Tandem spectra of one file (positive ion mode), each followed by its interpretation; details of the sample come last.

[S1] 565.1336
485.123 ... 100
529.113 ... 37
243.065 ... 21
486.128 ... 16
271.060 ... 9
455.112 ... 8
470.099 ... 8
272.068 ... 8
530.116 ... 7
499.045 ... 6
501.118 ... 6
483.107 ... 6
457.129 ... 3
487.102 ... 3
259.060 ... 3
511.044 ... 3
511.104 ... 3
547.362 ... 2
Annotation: Main product ions: 529.113 C29H21O10+, 485.123 C28H21O8+, 243.065 C14H11O4+. Ion C29H25O12+, likely [M+H]+ of C29H24O12; structure open. It comes off at 305 s.
Chance of each structure for C29H24O12 [M+H]+: COc1cc(O)c(C(=O)O)c(-c2c(C)cc(O)c(O)c2-c2c(O)c(O)cc(C)c2-c2cc(O)cc(O)c2C(=O)O)c1 (in silico) (13%); not listed (87%)

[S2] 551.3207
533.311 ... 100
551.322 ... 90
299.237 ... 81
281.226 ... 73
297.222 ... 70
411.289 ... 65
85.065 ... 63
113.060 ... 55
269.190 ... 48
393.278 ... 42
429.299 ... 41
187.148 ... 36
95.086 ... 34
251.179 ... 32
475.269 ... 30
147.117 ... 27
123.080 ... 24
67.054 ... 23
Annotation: Peaks explained: 533.311 C30H45O8+, 299.237 C21H31O+, 297.222 C21H29O+, 281.226 C21H29+. Ion formula C30H47O9+; adduct and structure open. It comes off at 298 s.

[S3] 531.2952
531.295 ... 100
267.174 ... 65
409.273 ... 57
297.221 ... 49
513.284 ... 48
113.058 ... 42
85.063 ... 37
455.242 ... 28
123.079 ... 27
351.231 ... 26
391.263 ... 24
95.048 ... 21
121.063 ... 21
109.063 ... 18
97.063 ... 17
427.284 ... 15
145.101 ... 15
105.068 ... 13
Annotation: Assigned ions: 409.273 C27H37O3+, 267.174 C19H23O+. Ion formula C30H43O8+; adduct and structure open. It comes off at 307 s.

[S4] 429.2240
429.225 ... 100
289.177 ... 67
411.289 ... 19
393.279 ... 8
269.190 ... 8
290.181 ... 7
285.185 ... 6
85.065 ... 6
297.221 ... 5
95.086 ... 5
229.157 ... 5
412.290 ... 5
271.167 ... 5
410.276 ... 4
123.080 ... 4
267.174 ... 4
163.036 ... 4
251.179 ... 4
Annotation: Assigned ions: 289.177 C16H26NaO3+, 285.185 C19H25O2+, 269.190 C19H25O+. Ion C23H34NaO6+, likely [M+Na]+ of C23H34O6; structure open. It comes off at 306 s.

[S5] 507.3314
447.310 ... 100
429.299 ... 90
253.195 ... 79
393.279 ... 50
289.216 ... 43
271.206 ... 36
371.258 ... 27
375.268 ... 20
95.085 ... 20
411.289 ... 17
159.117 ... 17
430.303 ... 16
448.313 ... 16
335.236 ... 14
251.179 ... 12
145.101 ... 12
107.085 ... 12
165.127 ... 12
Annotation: Main product ions: 447.310 C27H43O5+, 429.299 C27H41O4+, 393.279 C27H37O2+, 253.195 C19H25+. Ion formula C29H47O7+; adduct and structure open. It comes off at 304 s.

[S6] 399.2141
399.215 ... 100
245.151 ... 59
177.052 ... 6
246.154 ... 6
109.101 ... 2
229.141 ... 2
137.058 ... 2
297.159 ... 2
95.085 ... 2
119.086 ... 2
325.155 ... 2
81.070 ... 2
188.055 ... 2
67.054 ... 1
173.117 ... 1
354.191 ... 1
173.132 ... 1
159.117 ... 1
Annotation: Main product ions: 245.151 C14H22NaO2+, 177.052 C8H10NaO3+. Ion C22H32NaO5+, likely [M+Na]+ of C22H32O5; structure open. It comes off at 309 s.

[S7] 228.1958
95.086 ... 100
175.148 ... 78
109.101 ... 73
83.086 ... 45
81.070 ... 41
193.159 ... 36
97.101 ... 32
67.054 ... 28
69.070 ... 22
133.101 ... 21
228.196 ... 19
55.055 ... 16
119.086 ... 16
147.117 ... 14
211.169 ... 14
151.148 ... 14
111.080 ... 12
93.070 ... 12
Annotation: Fragment formulas: 175.148 C13H19+, 109.101 C8H13+, 95.086 C7H11+. Ion formula C13H26NO2+; adduct and structure open. Class: Fatty Acyls. It comes off at 295 s.

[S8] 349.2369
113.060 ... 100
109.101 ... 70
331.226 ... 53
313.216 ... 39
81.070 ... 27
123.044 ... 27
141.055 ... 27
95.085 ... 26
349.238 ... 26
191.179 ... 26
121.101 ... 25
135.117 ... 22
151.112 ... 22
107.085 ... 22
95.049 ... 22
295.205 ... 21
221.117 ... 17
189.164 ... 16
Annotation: Fragment formulas: 113.060 C6H9O2+, 109.101 C8H13+. Ion formula C21H33O4+; adduct and structure open. It comes off at 307 s.

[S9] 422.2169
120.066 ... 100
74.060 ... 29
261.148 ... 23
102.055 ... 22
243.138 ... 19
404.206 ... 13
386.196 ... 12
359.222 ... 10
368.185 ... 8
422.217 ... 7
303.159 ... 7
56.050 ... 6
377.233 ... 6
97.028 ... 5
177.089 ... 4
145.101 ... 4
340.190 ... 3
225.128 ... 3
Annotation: Assigned ions: 120.066 C4H10NO3+, 74.060 C3H8NO+. Ion C22H32NO7+, likely [M+H]+ of C22H31NO7; structure open. It comes off at 301 s.

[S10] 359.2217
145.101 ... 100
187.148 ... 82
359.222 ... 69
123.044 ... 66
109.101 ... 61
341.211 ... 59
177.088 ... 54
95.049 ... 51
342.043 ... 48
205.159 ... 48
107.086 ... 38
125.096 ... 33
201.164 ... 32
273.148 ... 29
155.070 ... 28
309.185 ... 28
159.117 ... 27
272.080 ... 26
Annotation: Main product ions: 187.148 C14H19+, 145.101 C11H13+. Ion formula C22H31O4+; adduct and structure open. Class: Prenol lipids. It comes off at 300 s.

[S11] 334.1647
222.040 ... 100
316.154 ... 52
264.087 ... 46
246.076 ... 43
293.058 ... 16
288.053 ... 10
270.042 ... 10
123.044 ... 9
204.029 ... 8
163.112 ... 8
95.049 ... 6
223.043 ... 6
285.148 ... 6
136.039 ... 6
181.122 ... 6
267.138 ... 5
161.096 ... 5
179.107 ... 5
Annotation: Ion C18H24NO5+, likely [M+H]+ of C18H23NO5; structure open. It comes off at 299 s.

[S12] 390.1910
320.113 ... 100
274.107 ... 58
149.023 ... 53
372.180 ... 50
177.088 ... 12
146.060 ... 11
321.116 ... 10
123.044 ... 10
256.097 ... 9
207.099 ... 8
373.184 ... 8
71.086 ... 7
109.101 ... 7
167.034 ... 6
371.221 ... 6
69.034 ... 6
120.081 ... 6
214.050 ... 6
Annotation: Fragment formulas: 320.113 C16H18NO6+, 274.107 C15H16NO4+, 149.023 C8H5O3+. Ion C21H28NO6+, likely [M+H]+ of C21H27NO6; structure open. It comes off at 299 s.

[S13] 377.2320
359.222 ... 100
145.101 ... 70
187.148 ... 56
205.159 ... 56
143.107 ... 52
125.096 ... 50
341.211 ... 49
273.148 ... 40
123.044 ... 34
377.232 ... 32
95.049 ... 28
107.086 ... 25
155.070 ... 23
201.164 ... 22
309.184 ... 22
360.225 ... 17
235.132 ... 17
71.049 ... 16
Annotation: Assigned ions: 359.222 C22H31O4+, 145.101 C11H13+. Ion formula C22H33O5+; adduct and structure open. It comes off at 298 s.

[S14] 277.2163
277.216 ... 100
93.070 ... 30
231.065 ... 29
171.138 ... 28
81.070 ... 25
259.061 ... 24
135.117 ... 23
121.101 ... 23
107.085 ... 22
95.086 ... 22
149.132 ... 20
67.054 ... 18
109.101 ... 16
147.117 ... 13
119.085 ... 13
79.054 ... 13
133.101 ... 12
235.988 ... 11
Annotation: Fragments: 171.138 C10H19O2+, 93.070 C7H9+, 81.070 C6H9+. Ion formula C18H29O2+; adduct and structure open. Class: Fatty Acyls. It comes off at 306 s.

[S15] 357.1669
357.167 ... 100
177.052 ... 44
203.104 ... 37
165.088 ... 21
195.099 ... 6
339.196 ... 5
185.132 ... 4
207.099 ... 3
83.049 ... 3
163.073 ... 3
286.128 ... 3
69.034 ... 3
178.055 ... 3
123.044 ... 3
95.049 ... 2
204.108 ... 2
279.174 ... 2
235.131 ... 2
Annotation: Assigned ions: 203.104 C11H16NaO2+, 177.052 C8H10NaO3+, 165.088 C8H14NaO2+. Ion C19H26NaO5+, likely [M+Na]+ of C19H26O5; structure open. It comes off at 295 s.

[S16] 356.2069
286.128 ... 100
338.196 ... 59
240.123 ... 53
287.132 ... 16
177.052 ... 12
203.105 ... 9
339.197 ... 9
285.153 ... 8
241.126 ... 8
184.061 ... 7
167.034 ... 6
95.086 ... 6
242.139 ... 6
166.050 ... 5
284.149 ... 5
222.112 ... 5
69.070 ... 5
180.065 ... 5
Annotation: Peaks explained: 338.196 C18H28NO5+, 286.128 C13H20NO6+, 240.123 C12H18NO4+, 184.061 C8H10NO4+, 167.034 C8H7O4+, 95.086 C7H11+. Best ion formula, uncertain: C18H30NO6+. It comes off at 303 s.

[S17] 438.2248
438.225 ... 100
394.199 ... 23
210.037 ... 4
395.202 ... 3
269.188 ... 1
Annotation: Assigned ions: 394.199 C22H29NNaO4+, 210.037 C7H9NNaO5+. Ion C24H33NNaO5+, likely [M+Na]+ of C24H33NO5; structure open. It comes off at 302 s.

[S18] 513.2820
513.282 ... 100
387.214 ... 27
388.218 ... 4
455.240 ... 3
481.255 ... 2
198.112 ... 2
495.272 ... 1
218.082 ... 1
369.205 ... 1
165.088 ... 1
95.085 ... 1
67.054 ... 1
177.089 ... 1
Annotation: Fragments: 495.272 C28H40NaO6+, 481.255 C27H38NaO6+, 455.240 C25H36NaO6+, 387.214 C21H32NaO5+. Ion C28H42NaO7+, likely [M+Na]+ of C28H42O7; structure open. It comes off at 295 s.

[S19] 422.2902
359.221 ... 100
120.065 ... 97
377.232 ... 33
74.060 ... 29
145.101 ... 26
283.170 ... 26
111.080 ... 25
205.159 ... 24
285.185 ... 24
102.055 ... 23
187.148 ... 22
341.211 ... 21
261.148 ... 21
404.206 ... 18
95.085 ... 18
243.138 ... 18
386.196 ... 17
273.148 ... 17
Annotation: Assigned ions: 377.232 C22H33O5+, 359.221 C22H31O4+, 145.101 C11H13+, 111.080 C7H11O+. Ion formula C24H40NO5+; adduct and structure open. It comes off at 304 s.

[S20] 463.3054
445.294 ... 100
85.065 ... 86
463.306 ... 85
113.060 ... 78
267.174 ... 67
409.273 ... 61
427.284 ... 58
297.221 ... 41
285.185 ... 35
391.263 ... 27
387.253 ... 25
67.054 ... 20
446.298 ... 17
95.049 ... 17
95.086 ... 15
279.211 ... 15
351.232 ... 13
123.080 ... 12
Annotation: Fragments: 445.294 C27H41O5+, 427.284 C27H39O4+, 409.273 C27H37O3+, 297.221 C21H29O+, 113.060 C6H9O2+, 85.065 C5H9O+. Ion formula C27H43O6+; adduct and structure open. It comes off at 301 s.

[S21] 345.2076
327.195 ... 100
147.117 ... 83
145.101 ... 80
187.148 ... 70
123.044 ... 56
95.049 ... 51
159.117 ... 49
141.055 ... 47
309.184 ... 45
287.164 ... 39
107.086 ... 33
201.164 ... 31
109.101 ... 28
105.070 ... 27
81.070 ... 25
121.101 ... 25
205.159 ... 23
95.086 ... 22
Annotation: Fragment formulas: 327.195 C21H27O3+, 147.117 C11H15+, 145.101 C11H13+. Ion formula C21H29O4+; adduct and structure open. It comes off at 297 s.

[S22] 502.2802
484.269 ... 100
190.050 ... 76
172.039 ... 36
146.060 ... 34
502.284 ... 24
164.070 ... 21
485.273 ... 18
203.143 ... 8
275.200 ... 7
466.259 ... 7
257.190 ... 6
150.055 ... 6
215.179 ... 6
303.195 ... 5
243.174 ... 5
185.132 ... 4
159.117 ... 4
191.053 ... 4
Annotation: Peaks explained: 484.269 C28H38NO6+, 190.050 C10H8NO3+. Ion formula C28H40NO7+; adduct and structure open. It comes off at 295 s.

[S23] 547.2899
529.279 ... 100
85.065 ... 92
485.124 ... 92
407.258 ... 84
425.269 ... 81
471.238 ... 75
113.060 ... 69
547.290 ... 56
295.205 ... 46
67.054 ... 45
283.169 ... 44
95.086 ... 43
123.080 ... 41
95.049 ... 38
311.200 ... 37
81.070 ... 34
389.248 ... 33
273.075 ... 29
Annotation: Fragment formulas: 529.279 C30H41O8+, 471.238 C27H35O7+, 425.269 C27H37O4+, 407.258 C27H35O3+, 113.060 C6H9O2+, 85.065 C5H9O+. Ion formula C30H43O9+; adduct and structure open. It comes off at 300 s.

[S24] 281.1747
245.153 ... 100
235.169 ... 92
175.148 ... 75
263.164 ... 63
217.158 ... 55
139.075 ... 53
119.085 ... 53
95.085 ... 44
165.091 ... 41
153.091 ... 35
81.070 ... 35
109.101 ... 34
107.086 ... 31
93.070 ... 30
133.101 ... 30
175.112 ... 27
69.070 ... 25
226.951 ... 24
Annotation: Assigned ions: 245.153 C16H21O2+, 235.169 C15H23O2+, 175.148 C13H19+. Ion C16H25O4+, likely [M+H]+ of C16H24O4; structure open. It comes off at 307 s.
Chance of each structure for C16H24O4 [M+H]+: CC1CCCC=CC2CC(O)CC2C(O)C=CC(=O)O1 (24%); CC12CCC3C(C)(C(=O)O)CCCC3(C)C1CC(=O)O2 (3%); not listed (73%)

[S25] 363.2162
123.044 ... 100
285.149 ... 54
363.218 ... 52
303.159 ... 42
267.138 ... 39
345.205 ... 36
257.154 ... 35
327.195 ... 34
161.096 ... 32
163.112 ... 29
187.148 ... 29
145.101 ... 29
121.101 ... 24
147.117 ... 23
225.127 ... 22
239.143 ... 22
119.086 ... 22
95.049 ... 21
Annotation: Fragment formulas: 303.159 C18H23O4+, 285.149 C18H21O3+, 267.138 C18H19O2+, 123.044 C7H7O2+. Ion formula C21H31O5+; adduct and structure open. It comes off at 297 s.

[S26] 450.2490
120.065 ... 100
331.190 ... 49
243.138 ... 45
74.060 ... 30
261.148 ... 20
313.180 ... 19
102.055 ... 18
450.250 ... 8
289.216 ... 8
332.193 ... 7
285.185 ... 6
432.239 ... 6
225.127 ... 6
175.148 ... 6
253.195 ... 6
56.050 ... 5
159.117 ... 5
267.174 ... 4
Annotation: Fragments: 331.190 C20H27O4+, 313.180 C20H25O3+, 261.148 C16H21O3+, 243.138 C16H19O2+, 120.065 C4H10NO3+, 74.060 C3H8NO+. Ion C24H36NO7+, likely [M+H]+ of C24H35NO7; structure open. It comes off at 306 s.

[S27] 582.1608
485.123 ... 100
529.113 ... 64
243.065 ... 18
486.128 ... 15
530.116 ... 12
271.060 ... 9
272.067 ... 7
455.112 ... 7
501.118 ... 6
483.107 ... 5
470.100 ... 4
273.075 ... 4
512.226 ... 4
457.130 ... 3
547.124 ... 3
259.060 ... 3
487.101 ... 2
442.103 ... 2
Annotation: Main product ions: 529.113 C29H21O10+, 485.123 C28H21O8+, 243.065 C14H11O4+. Ion C29H28NO12+, likely [M+NH4]+ of C29H24O12; structure open. It comes off at 307 s.

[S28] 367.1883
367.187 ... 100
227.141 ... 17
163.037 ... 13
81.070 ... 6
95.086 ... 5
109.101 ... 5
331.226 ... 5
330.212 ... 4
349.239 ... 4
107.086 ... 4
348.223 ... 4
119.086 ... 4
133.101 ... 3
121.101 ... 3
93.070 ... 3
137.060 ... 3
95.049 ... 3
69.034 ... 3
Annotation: Peaks explained: 227.141 C14H20NaO+, 163.037 C7H8NaO3+, 109.101 C8H13+, 107.086 C8H11+, 95.086 C7H11+, 81.070 C6H9+. Ion C21H28NaO4+, likely [M+Na]+ of C21H28O4; structure open. It comes off at 296 s.
Chance of each structure for C21H28O4 [M+Na]+: CC1CC2=C(CC3C(C)(CCC4C(C)(C)C=CC(=O)C43C)O2)C(=O)O1 (4%); CC1CC(=O)C2=C(O1)OC1(C)CCC3C(C)(C)C=CC(=O)C3(C)C1C2 (4%); CC(C=O)=CCCC(C)C1=CCC2(C)OC3=C(CC12)C(=O)CCC3O (3%); not listed (89%)

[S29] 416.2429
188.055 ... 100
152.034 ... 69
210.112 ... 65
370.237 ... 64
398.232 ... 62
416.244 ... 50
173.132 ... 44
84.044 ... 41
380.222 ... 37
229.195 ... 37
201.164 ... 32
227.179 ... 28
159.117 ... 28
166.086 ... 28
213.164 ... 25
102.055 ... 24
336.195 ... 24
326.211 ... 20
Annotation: Fragment formulas: 398.232 C24H32NO4+, 370.237 C23H32NO3+, 210.112 C11H16NO3+, 188.055 C7H10NO5+, 173.132 C13H17+, 152.034 C7H6NO3+. Ion C24H34NO5+, likely [M+H]+ of C24H33NO5; structure open. It comes off at 303 s.

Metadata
Organism or sample type: Alternaria
Acquired on: Q Exactive
Run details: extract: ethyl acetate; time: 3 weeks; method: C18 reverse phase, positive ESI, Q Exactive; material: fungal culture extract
Study: Chemical and Genetic Fungal Diversity
